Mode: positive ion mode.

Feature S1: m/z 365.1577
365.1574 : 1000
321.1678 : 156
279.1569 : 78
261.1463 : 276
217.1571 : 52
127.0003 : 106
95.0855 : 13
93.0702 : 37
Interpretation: Likely formula C17H26O7 ([M+Na]+, ion C17H26NaO7+). (p = 1.00). RT = 3.4 min.
Annotated peaks: 93.0702 C7H9+ | 95.0855 C7H11+ | 127.0003 C3H4NaO4+ | 217.1571 C13H22NaO+ | 261.1463 C14H22NaO3+ | 279.1569 C14H24NaO4+ (C3H2O3 lost) | 321.1678 C16H26NaO5+ (CO2 lost) | 365.1574 precursor

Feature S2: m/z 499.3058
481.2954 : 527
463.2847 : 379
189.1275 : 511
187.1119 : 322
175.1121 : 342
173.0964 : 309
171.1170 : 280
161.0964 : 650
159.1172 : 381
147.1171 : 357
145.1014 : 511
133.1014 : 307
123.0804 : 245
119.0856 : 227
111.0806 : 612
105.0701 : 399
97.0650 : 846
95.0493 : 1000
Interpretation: Ion formula C30H43O6+; adduct and structure open. (p = 1.00). RT = 3.5 min.
Annotated peaks: 95.0493 C6H7O+ | 97.0650 C6H9O+ | 105.0701 C8H9+ | 111.0806 C7H11O+ | 119.0856 C9H11+ | 123.0804 C8H11O+ | 133.1014 C10H13+ | 145.1014 C11H13+ | 147.1171 C11H15+ | 159.1172 C12H15+ | 161.0964 C11H13O+ | 171.1170 C13H15+ | 173.0964 C12H13O+ | 175.1121 C12H15O+ | 187.1119 C13H15O+ | 189.1275 C13H17O+ | 463.2847 C30H39O4+ (2 H2O lost) | 481.2954 C30H41O5+ (H2O lost)

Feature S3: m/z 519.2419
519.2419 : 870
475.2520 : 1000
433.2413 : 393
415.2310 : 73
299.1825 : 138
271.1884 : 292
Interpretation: Likely formula C22H40O12 ([M+Na]+, ion C22H40NaO12+). (p = 0.97). RT = 3.5 min.
Annotated peaks: 271.1884 C13H28NaO4+ | 299.1825 C14H28NaO5+ | 415.2310 C19H36NaO8+ | 433.2413 C19H38NaO9+ (C3H2O3 lost) | 475.2520 C21H40NaO10+ (CO2 lost) | 519.2419 precursor

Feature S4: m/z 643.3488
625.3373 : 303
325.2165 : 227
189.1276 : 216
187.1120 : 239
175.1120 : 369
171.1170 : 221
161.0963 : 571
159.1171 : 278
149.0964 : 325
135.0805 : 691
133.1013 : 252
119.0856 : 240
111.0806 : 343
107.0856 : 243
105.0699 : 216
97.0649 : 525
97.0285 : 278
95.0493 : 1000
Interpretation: Ion formula C36H51O10+; adduct and structure open. (p = 0.94). RT = 3.5 min.
Annotated peaks: 95.0493 C6H7O+ | 97.0285 C5H5O2+ | 97.0649 C6H9O+ | 105.0699 C8H9+ | 107.0856 C8H11+ | 111.0806 C7H11O+ | 119.0856 C9H11+ | 133.1013 C10H13+ | 135.0805 C9H11O+ | 149.0964 C10H13O+ | 159.1171 C12H15+ | 161.0963 C11H13O+ | 171.1170 C13H15+ | 175.1120 C12H15O+ | 187.1120 C13H15O+ | 189.1276 C13H17O+ | 325.2165 C22H29O2+ | 625.3373 C36H49O9+ (H2O lost)

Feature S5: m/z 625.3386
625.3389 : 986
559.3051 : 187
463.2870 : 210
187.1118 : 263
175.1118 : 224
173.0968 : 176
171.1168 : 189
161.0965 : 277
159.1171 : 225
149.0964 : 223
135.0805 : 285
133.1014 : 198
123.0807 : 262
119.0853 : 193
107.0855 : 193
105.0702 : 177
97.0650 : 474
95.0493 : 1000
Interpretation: Ion formula C36H49O9+; adduct and structure open. (p = 0.91). RT = 3.5 min.
Annotated peaks: 95.0493 C6H7O+ | 97.0650 C6H9O+ | 105.0702 C8H9+ | 107.0855 C8H11+ | 119.0853 C9H11+ | 123.0807 C8H11O+ | 133.1014 C10H13+ | 135.0805 C9H11O+ | 149.0964 C10H13O+ | 159.1171 C12H15+ | 161.0965 C11H13O+ | 171.1168 C13H15+ | 173.0968 C12H13O+ | 175.1118 C12H15O+ | 187.1118 C13H15O+ | 559.3051 C35H43O6+ (CH6O3 lost) | 625.3389 precursor

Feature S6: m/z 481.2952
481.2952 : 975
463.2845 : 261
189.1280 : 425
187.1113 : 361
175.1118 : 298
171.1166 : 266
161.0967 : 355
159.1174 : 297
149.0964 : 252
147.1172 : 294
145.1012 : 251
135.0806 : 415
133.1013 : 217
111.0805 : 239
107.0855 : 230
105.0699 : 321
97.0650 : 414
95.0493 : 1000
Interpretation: Ion formula C30H41O5+; adduct and structure open. Possibly formed in the source. (p = 1.00). RT = 3.5 min.
Annotated peaks: 95.0493 C6H7O+ | 97.0650 C6H9O+ | 105.0699 C8H9+ | 107.0855 C8H11+ | 111.0805 C7H11O+ | 133.1013 C10H13+ | 135.0806 C9H11O+ | 145.1012 C11H13+ | 147.1172 C11H15+ | 149.0964 C10H13O+ | 159.1174 C12H15+ | 161.0967 C11H13O+ | 171.1166 C13H15+ | 175.1118 C12H15O+ | 187.1113 C13H15O+ | 189.1280 C13H17O+ | 463.2845 C30H39O4+ (H2O lost) | 481.2952 precursor

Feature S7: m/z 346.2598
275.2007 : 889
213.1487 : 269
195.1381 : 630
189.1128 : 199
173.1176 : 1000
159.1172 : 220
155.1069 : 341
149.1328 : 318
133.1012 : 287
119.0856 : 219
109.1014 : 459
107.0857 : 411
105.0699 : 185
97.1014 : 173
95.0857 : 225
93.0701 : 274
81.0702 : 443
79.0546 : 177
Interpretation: Likely formula C18H32O5 ([M+NH4]+, ion C18H36NO5+). (p = 0.99). RT = 3.6 min.
Annotated peaks: 79.0546 C6H7+ | 81.0702 C6H9+ | 93.0701 C7H9+ | 95.0857 C7H11+ | 97.1014 C7H13+ | 105.0699 C8H9+ | 107.0857 C8H11+ | 109.1014 C8H13+ | 119.0856 C9H11+ | 133.1012 C10H13+ | 149.1328 C11H17+ | 155.1069 C9H15O2+ | 159.1172 C12H15+ | 173.1176 C9H17O3+ | 189.1128 C9H17O4+ | 213.1487 C12H21O3+ | 275.2007 C18H27O2+ (H9NO3 lost)

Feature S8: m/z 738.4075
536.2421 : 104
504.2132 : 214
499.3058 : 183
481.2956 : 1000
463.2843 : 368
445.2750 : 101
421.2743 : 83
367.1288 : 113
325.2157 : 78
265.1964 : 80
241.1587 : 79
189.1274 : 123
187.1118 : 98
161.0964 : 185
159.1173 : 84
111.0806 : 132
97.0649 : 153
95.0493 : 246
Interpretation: [M+NH4]+ of C38H56O13. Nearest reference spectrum Cucurbitacin B 2-O-beta-D-glucoside, CC(=O)OC(C)(C)C=CC(=O)C(C)(O)C1C(O)CC2(C)C3CC=C4C(CC(OC5OC(CO)C(O)C(O)C5O)C(=O)C4(C)C)C3(C)C(=O)CC12C; the fit is partial, so an isomer is as likely. RT = 3.6 min.
Annotated peaks: 95.0493 C6H7O+ | 97.0649 C6H9O+ | 111.0806 C7H11O+ | 159.1173 C12H15+ | 161.0964 C11H13O+ | 187.1118 C13H15O+ | 189.1274 C13H17O+ | 241.1587 C17H21O+ | 265.1964 C20H25+ | 325.2157 C22H29O2+ | 421.2743 C28H37O3+ | 481.2956 C30H41O5+

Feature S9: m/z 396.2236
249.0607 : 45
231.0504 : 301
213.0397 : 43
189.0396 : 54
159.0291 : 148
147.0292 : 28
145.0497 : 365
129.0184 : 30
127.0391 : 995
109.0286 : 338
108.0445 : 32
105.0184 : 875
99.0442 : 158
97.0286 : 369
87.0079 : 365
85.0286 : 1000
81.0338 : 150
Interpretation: Likely formula C17H30O9 ([M+NH4]+, ion C17H34NO9+). (p = 1.00). RT = 3.6 min.
Ranked candidates for C17H30O9 [M+NH4]+: CCCCCCCCOC1OC(COC(=O)CC(=O)O)C(O)C(O)C1O (in silico) (17%) | other (83%)
Annotated peaks: 81.0338 C5H5O+ | 85.0286 C4H5O2+ | 87.0079 C3H3O3+ | 97.0286 C5H5O2+ | 99.0442 C5H7O2+ | 105.0184 C3H5O4+ | 109.0286 C6H5O2+ | 127.0391 C6H7O3+ | 145.0497 C6H9O4+ | 159.0291 C6H7O5+ | 189.0396 C7H9O6+ | 213.0397 C9H9O6+

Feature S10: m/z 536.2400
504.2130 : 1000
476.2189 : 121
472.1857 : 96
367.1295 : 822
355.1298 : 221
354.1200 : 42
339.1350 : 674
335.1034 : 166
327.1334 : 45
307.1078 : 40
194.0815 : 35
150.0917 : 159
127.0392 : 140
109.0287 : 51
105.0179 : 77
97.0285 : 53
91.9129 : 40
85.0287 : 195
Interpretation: Likely formula C29H33N3O7 ([M+H]+, ion C29H34N3O7+). (p = 0.96). RT = 3.6 min.
Annotated peaks: 85.0287 C4H5O2+ | 97.0285 C5H5O2+ | 105.0179 C3H5O4+ | 109.0287 C6H5O2+ | 127.0392 C6H7O3+ | 150.0917 C9H12NO+ | 327.1334 C18H19N2O4+ | 335.1034 C19H15N2O4+ | 339.1350 C19H19N2O4+ | 355.1298 C19H19N2O5+ | 367.1295 C20H19N2O5+ | 472.1857 C27H26N3O5+ (C2H8O2 lost) | 476.2189 C27H30N3O5+ (C2H4O2 lost) | 504.2130 C28H30N3O6+ (CH4O lost)

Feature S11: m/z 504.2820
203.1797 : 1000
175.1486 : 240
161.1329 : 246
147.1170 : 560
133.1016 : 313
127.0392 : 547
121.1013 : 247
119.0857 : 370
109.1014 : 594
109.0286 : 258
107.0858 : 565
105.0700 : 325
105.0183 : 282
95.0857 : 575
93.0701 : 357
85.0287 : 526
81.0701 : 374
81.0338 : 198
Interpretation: Likely formula C24H38O10 ([M+NH4]+, ion C24H42NO10+). (p = 0.99). RT = 3.7 min.
Annotated peaks: 81.0338 C5H5O+ | 81.0701 C6H9+ | 85.0287 C4H5O2+ | 93.0701 C7H9+ | 95.0857 C7H11+ | 105.0183 C3H5O4+ | 105.0700 C8H9+ | 107.0858 C8H11+ | 109.0286 C6H5O2+ | 109.1014 C8H13+ | 119.0857 C9H11+ | 121.1013 C9H13+ | 127.0392 C6H7O3+ | 133.1016 C10H13+ | 147.1170 C11H15+ | 161.1329 C12H17+ | 175.1486 C13H19+ | 203.1797 C15H23+

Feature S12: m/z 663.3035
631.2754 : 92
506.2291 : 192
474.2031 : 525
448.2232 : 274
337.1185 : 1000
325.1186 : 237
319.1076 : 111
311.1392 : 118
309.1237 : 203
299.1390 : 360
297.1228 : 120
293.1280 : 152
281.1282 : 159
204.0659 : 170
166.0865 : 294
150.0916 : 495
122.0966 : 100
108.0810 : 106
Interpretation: Likely formula C35H42N4O9 ([M+H]+, ion C35H43N4O9+). (p = 0.97). RT = 3.7 min.
Ranked candidates for C35H42N4O9 [M+H]+: CCc1c(Cc2[nH]c3c(c2C)C(=O)C(C(=O)OC)C3c2[nH]c(CC3NC(=O)C(C(O)CO)=C3C)c(C)c2CCC(=O)O)[nH]c(C=O)c1C (in silico) (6%) | COC(=O)C1C(=O)c2c([nH]c(Cc3[nH]c(C=O)c(C)c3CCO)c2C)C1c1[nH]c(CC2NC(=O)C(CCO)=C2C)c(C)c1CCC(=O)O (in silico) (5%) | CC(=O)CCc1c(C2c3[nH]c(Cc4[nH]c(C=O)c(C)c4CCO)c(C)c3C(=O)C2C(=O)O)[nH]c(CC2NC(=O)C(C(O)CO)=C2C)c1C (3%) | other (86%)
Annotated peaks: 108.0810 C7H10N+ | 122.0966 C8H12N+ | 150.0916 C9H12NO+ | 166.0865 C9H12NO2+ | 204.0659 C11H10NO3+ | 281.1282 C17H17N2O2+ | 293.1280 C18H17N2O2+ | 297.1228 C17H17N2O3+ | 299.1390 C17H19N2O3+ | 309.1237 C18H17N2O3+ | 311.1392 C18H19N2O3+ | 319.1076 C19H15N2O3+ | 325.1186 C18H17N2O4+ | 337.1185 C19H17N2O4+ | 448.2232 C26H30N3O4+ | 474.2031 C27H28N3O5+ | 506.2291 C28H32N3O6+ | 631.2754 C34H39N4O8+ (CH4O lost)

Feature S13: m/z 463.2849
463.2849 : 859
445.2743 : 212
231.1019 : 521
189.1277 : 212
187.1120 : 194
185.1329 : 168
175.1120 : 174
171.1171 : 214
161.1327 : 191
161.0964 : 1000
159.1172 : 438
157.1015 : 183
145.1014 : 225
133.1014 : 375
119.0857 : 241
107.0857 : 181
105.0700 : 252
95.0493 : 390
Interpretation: Ion formula C30H39O4+; adduct and structure open. (p = 0.90). RT = 3.7 min.
Annotated peaks: 95.0493 C6H7O+ | 105.0700 C8H9+ | 107.0857 C8H11+ | 119.0857 C9H11+ | 133.1014 C10H13+ | 145.1014 C11H13+ | 157.1015 C12H13+ | 159.1172 C12H15+ | 161.0964 C11H13O+ | 161.1327 C12H17+ | 171.1171 C13H15+ | 175.1120 C12H15O+ | 185.1329 C14H17+ | 187.1120 C13H15O+ | 189.1277 C13H17O+ | 231.1019 C14H15O3+ | 445.2743 C30H37O3+ (H2O lost) | 463.2849 precursor

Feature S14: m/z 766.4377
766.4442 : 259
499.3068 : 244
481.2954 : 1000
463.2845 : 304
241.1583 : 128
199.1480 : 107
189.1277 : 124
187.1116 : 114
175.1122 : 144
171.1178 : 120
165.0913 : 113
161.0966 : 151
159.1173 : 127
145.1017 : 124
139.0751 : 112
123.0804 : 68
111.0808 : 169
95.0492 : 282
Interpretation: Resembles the [M+NH4]+ spectrum of Cucurbitacin B 2-O-beta-D-glucoside (CC(=O)OC(C)(C)C=CC(=O)C(C)(O)C1C(O)CC2(C)C3CC=C4C(CC(OC5OC(CO)C(O)C(O)C5O)C(=O)C4(C)C)C3(C)C(=O)CC12C, m/z 738.4059); the precursor differs by +C2H4. So [M+NH4]+ of C40H60O13. The formula is firmer than the structure. RT = 3.7 min.
Annotated peaks: 95.0492 C6H7O+ | 111.0808 C7H11O+ | 123.0804 C8H11O+ | 139.0751 C8H11O2+ | 145.1017 C11H13+ | 159.1173 C12H15+ | 161.0966 C11H13O+ | 171.1178 C13H15+ | 175.1122 C12H15O+ | 187.1116 C13H15O+ | 189.1277 C13H17O+ | 199.1480 C15H19+ | 241.1583 C17H21O+ | 481.2954 C30H41O5+ | 499.3068 C30H43O6+ | 766.4442 precursor

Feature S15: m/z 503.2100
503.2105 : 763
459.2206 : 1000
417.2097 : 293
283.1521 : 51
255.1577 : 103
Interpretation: Likely formula C21H36O12 ([M+Na]+, ion C21H36NaO12+). (p = 0.96). RT = 3.7 min.
Annotated peaks: 255.1577 C12H24NaO4+ | 283.1521 C13H24NaO5+ | 417.2097 C18H34NaO9+ (C3H2O3 lost) | 459.2206 C20H36NaO10+ (CO2 lost) | 503.2105 precursor

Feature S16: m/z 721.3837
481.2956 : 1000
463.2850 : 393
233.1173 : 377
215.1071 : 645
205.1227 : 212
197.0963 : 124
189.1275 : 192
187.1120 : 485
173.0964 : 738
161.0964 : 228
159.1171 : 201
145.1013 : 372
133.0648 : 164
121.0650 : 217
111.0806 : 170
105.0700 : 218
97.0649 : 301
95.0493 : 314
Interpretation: Tentative: Cucurbitacin B 2-O-beta-D-glucoside (C38H56O13, [M+H]+), CC(=O)OC(C)(C)C=CC(=O)C(C)(O)C1C(O)CC2(C)C3CC=C4C(CC(OC5OC(CO)C(O)C(O)C5O)C(=O)C4(C)C)C3(C)C(=O)CC12C, or a close isomer. RT = 3.7 min.
Annotated peaks: 95.0493 C6H7O+ | 97.0649 C6H9O+ | 105.0700 C8H9+ | 111.0806 C7H11O+ | 145.1013 C11H13+ | 159.1171 C12H15+ | 161.0964 C11H13O+ | 173.0964 C12H13O+ | 187.1120 C13H15O+ | 189.1275 C13H17O+ | 463.2850 C30H39O4+ | 481.2956 C30H41O5+

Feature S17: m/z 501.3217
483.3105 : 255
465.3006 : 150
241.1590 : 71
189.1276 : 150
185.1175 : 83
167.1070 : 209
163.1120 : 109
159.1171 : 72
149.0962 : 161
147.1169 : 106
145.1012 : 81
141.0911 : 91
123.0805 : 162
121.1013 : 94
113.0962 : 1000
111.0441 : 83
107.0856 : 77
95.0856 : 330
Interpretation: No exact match. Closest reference: Cucurbitacin IIb, CC(C)(O)CCC(=O)C(C)(O)C1C(O)CC2(C)C3CC=C4C(CC(O)C(O)C4(C)C)C3(C)C(=O)CC12C ([M+H-H2O]+ 503.3367), shifted by -2.0157 (-H2). Ion formula C30H45O6+. The scaffold is a hypothesis. RT = 3.8 min.
Annotated peaks: 95.0856 C7H11+ | 107.0856 C8H11+ | 111.0441 C6H7O2+ | 113.0962 C7H13O+ | 121.1013 C9H13+ | 123.0805 C8H11O+ | 141.0911 C8H13O2+ | 149.0962 C10H13O+ | 159.1171 C12H15+ | 163.1120 C11H15O+ | 167.1070 C10H15O2+ | 185.1175 C10H17O3+ | 189.1276 C13H17O+ | 241.1590 C17H21O+ | 465.3006 C30H41O4+ (2 H2O lost) | 483.3105 C30H43O5+ (H2O lost)

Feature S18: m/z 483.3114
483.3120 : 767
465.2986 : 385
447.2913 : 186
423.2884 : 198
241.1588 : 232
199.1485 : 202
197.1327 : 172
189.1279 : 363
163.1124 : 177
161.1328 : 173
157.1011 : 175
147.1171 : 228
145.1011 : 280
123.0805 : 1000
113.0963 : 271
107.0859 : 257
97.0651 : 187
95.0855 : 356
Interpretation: Ion formula C30H43O5+; adduct and structure open. (p = 1.00). RT = 3.8 min.
Ranked candidates: Cucurbitacin R, CC(C)(O)CCC(=O)C(C)(O)C1C(O)CC2(C)C3CC=C4C(CC(O)C(=O)C4(C)C)C3(C)C(=O)CC12C as [M+H-2H2O]+ (22%) | CC(C)C=CC(=O)C(C)(O)C1C(O)CC2(C)C3CC=C4C(CC(O)C(=O)C4(C)C)C3(C)C(=O)CC12C as [M+H-H2O]+ (8%) | other (70%)
Annotated peaks: 95.0855 C7H11+ | 97.0651 C6H9O+ | 107.0859 C8H11+ | 113.0963 C7H13O+ | 123.0805 C8H11O+ | 145.1011 C11H13+ | 147.1171 C11H15+ | 157.1011 C12H13+ | 161.1328 C12H17+ | 163.1124 C11H15O+ | 189.1279 C13H17O+ | 197.1327 C15H17+ | 199.1485 C15H19+ | 241.1588 C17H21O+ | 423.2884 C28H39O3+ (C2H4O2 lost) | 447.2913 C30H39O3+ (2 H2O lost) | 483.3120 precursor

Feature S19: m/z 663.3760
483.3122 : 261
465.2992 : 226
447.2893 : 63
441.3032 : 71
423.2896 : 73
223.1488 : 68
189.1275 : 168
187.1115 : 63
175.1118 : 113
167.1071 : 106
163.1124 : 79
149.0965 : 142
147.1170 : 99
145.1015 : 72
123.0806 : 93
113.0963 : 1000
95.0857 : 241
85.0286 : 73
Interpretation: Ion formula C36H55O11+; adduct and structure open. (p = 0.99). RT = 3.8 min.
Annotated peaks: 85.0286 C4H5O2+ | 95.0857 C7H11+ | 113.0963 C7H13O+ | 123.0806 C8H11O+ | 145.1015 C11H13+ | 147.1170 C11H15+ | 149.0965 C10H13O+ | 163.1124 C11H15O+ | 167.1071 C10H15O2+ | 175.1118 C12H15O+ | 187.1115 C13H15O+ | 189.1275 C13H17O+ | 223.1488 C17H19+ | 423.2896 C28H39O3+ | 465.2992 C30H41O4+ | 483.3122 C30H43O5+

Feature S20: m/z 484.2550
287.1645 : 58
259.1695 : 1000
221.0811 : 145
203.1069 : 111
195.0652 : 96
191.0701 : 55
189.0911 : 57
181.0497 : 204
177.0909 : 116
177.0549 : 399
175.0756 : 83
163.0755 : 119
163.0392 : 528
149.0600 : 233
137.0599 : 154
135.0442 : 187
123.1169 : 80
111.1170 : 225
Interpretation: Likely formula C24H34O9 ([M+NH4]+, ion C24H38NO9+). (p = 0.98). RT = 3.8 min.
Annotated peaks: 111.1170 C8H15+ | 123.1169 C9H15+ | 135.0442 C8H7O2+ | 137.0599 C8H9O2+ | 149.0600 C9H9O2+ | 163.0392 C9H7O3+ | 163.0755 C10H11O2+ | 175.0756 C11H11O2+ | 177.0549 C10H9O3+ | 177.0909 C11H13O2+ | 181.0497 C9H9O4+ | 189.0911 C12H13O2+ | 191.0701 C11H11O3+ | 195.0652 C10H11O4+ | 203.1069 C13H15O2+ | 221.0811 C12H13O4+ | 259.1695 C17H23O2+ | 287.1645 C18H23O3+

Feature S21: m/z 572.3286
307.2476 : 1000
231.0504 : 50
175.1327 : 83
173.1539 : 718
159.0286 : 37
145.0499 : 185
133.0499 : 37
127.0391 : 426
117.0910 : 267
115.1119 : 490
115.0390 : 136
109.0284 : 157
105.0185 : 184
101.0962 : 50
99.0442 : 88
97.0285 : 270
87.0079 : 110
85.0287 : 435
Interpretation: Likely formula C25H46O13 ([M+NH4]+, ion C25H50NO13+). (p = 0.95). RT = 3.8 min.
Annotated peaks: 85.0287 C4H5O2+ | 87.0079 C3H3O3+ | 97.0285 C5H5O2+ | 99.0442 C5H7O2+ | 101.0962 C6H13O+ | 105.0185 C3H5O4+ | 109.0284 C6H5O2+ | 115.0390 C5H7O3+ | 115.1119 C7H15O+ | 117.0910 C6H13O2+ | 127.0391 C6H7O3+ | 145.0499 C6H9O4+ | 173.1539 C10H21O2+ | 175.1327 C9H19O3+ | 231.0504 C9H11O7+ | 307.2476 C16H35O5+

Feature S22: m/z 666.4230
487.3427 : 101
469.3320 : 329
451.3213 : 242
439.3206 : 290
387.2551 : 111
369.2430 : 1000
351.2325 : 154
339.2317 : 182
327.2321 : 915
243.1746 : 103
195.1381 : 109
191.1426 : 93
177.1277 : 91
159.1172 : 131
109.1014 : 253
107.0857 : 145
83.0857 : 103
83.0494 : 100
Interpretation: Likely formula C36H56O10 ([M+NH4]+, ion C36H60NO10+). (p = 0.92). RT = 3.8 min.
Annotated peaks: 83.0494 C5H7O+ | 83.0857 C6H11+ | 107.0857 C8H11+ | 109.1014 C8H13+ | 159.1172 C12H15+ | 177.1277 C12H17O+ | 191.1426 C13H19O+ | 195.1381 C12H19O2+ | 243.1746 C17H23O+ | 327.2321 C22H31O2+ | 339.2317 C23H31O2+ | 351.2325 C24H31O2+ | 369.2430 C24H33O3+ | 439.3206 C29H43O3+ | 469.3320 C30H45O4+ | 487.3427 C30H47O5+

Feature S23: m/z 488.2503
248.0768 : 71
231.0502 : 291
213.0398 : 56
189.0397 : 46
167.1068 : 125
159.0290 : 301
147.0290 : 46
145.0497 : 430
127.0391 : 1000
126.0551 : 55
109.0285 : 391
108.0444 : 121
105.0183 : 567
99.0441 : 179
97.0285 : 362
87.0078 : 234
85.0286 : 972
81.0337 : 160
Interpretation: Likely formula C23H34O10 ([M+NH4]+, ion C23H38NO10+). (p = 0.90). RT = 3.9 min.
Ranked candidates for C23H34O10 [M+NH4]+: CC(C)(C)c1cc(OC2OC(COC(=O)CC(=O)O)C(O)C(O)C2O)cc(C(C)(C)C)c1O (in silico) (10%) | other (90%)
Annotated peaks: 81.0337 C5H5O+ | 85.0286 C4H5O2+ | 87.0078 C3H3O3+ | 97.0285 C5H5O2+ | 99.0441 C5H7O2+ | 105.0183 C3H5O4+ | 109.0285 C6H5O2+ | 127.0391 C6H7O3+ | 145.0497 C6H9O4+ | 147.0290 C5H7O5+ | 159.0290 C6H7O5+ | 167.1068 C10H15O2+ | 189.0397 C7H9O6+ | 213.0398 C9H9O6+ | 231.0502 C9H11O7+ | 248.0768 C9H14NO7+

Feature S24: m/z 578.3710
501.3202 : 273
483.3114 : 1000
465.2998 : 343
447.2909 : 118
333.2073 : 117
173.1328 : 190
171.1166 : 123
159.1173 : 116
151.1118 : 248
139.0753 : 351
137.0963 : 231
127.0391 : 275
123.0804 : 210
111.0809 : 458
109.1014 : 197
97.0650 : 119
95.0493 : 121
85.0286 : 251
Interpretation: Formula C32H48O8, ion [M+NH4]+. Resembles Cucurbitacin q1 (CC(=O)OC(C)(C)C=CC(=O)C(C)(O)C1C(O)CC2(C)C3CC=C4C(CC(O)C(O)C4(C)C)C3(C)C(=O)CC12C) but not peak for peak; possibly an isomer. RT = 4.0 min.
Annotated peaks: 95.0493 C6H7O+ | 97.0650 C6H9O+ | 109.1014 C8H13+ | 111.0809 C7H11O+ | 123.0804 C8H11O+ | 137.0963 C9H13O+ | 139.0753 C8H11O2+ | 151.1118 C10H15O+ | 159.1173 C12H15+ | 171.1166 C13H15+ | 173.1328 C13H17+ | 333.2073 C20H29O4+ | 447.2909 C30H39O3+ | 465.2998 C30H41O4+ | 483.3114 C30H43O5+ (C2H9NO3 lost) | 501.3202 C30H45O6+ (C2H7NO2 lost)

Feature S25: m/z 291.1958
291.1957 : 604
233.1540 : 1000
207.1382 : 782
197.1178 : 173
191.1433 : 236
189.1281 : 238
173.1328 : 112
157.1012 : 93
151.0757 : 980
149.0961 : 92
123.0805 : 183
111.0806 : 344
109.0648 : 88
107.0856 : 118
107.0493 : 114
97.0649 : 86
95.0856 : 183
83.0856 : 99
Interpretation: Ion formula C18H27O3+; adduct and structure open. (p = 0.99). RT = 4.1 min.
Annotated peaks: 83.0856 C6H11+ | 95.0856 C7H11+ | 97.0649 C6H9O+ | 107.0493 C7H7O+ | 107.0856 C8H11+ | 109.0648 C7H9O+ | 111.0806 C7H11O+ | 123.0805 C8H11O+ | 149.0961 C10H13O+ | 151.0757 C9H11O2+ | 157.1012 C12H13+ | 173.1328 C13H17+ | 189.1281 C13H17O+ | 191.1433 C13H19O+ | 197.1178 C11H17O3+ (C7H10 lost) | 207.1382 C13H19O2+ (C5H8O lost) | 233.1540 C15H21O2+ (C3H6O lost) | 291.1957 precursor

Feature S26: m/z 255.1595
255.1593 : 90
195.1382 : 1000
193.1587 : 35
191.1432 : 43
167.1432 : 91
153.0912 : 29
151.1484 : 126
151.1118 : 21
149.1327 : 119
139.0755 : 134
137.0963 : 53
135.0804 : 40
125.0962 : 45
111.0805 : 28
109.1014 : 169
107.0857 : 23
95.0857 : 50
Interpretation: Ion formula C14H23O4+; adduct and structure open. (p = 0.99). RT = 4.1 min.
Annotated peaks: 95.0857 C7H11+ | 109.1014 C8H13+ | 125.0962 C8H13O+ | 137.0963 C9H13O+ | 139.0755 C8H11O2+ | 149.1327 C11H17+ | 151.1484 C11H19+ | 167.1432 C11H19O+ (C3H4O3 lost) | 191.1432 C13H19O+ (CH2O2 + H2O lost) | 195.1382 C12H19O2+ (C2H4O2 lost) | 255.1593 precursor

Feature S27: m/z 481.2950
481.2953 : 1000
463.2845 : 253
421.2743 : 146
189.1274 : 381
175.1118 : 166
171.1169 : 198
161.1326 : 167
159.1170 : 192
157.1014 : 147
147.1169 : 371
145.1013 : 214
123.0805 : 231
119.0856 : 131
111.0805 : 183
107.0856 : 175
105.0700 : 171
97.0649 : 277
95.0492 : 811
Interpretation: Ion formula C30H41O5+; adduct and structure open. (p = 1.00). RT = 4.4 min.
Annotated peaks: 95.0492 C6H7O+ | 97.0649 C6H9O+ | 105.0700 C8H9+ | 107.0856 C8H11+ | 111.0805 C7H11O+ | 119.0856 C9H11+ | 123.0805 C8H11O+ | 145.1013 C11H13+ | 147.1169 C11H15+ | 157.1014 C12H13+ | 159.1170 C12H15+ | 161.1326 C12H17+ | 171.1169 C13H15+ | 175.1118 C12H15O+ | 189.1274 C13H17O+ | 421.2743 C28H37O3+ (C2H4O2 lost) | 463.2845 C30H39O4+ (H2O lost) | 481.2953 precursor

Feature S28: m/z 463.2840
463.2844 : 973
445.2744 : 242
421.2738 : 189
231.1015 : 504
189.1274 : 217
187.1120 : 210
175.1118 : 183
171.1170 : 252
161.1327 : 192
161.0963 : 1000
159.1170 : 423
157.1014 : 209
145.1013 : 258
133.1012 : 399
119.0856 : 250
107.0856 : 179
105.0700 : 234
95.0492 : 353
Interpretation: Ion formula C30H39O4+; adduct and structure open. (p = 0.90). RT = 4.4 min.
Annotated peaks: 95.0492 C6H7O+ | 105.0700 C8H9+ | 107.0856 C8H11+ | 119.0856 C9H11+ | 133.1012 C10H13+ | 145.1013 C11H13+ | 157.1014 C12H13+ | 159.1170 C12H15+ | 161.0963 C11H13O+ | 161.1327 C12H17+ | 171.1170 C13H15+ | 175.1118 C12H15O+ | 187.1120 C13H15O+ | 189.1274 C13H17O+ | 231.1015 C14H15O3+ | 421.2738 C28H37O3+ (C2H2O lost) | 445.2744 C30H37O3+ (H2O lost) | 463.2844 precursor

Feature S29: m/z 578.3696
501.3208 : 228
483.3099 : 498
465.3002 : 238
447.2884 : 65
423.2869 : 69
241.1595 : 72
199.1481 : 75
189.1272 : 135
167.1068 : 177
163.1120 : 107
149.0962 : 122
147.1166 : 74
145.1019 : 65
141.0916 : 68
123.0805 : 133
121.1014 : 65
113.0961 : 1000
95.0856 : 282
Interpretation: Formula C32H48O8, ion [M+NH4]+. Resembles Dihydrocucurbitacin b (CC(=O)OC(C)(C)CCC(=O)C(C)(O)C1C(O)CC2(C)C3CC=C4C(CC(O)C(=O)C4(C)C)C3(C)C(=O)CC12C) but not peak for peak; possibly an isomer. RT = 4.5 min.
Annotated peaks: 95.0856 C7H11+ | 113.0961 C7H13O+ | 121.1014 C9H13+ | 123.0805 C8H11O+ | 141.0916 C8H13O2+ | 145.1019 C11H13+ | 147.1166 C11H15+ | 149.0962 C10H13O+ | 163.1120 C11H15O+ | 167.1068 C10H15O2+ | 189.1272 C13H17O+ | 199.1481 C15H19+ | 447.2884 C30H39O3+ | 465.3002 C30H41O4+ | 483.3099 C30H43O5+ (C2H9NO3 lost) | 501.3208 C30H45O6+ (C2H7NO2 lost)

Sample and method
Organism: Cucumis melo
MS platform: Q Exactive
Run details: treatment: Pseudomonas 1606 and 3610 together; material: leaf 5
Project: bacterized plants
Tags: Bacterized plants
Accession: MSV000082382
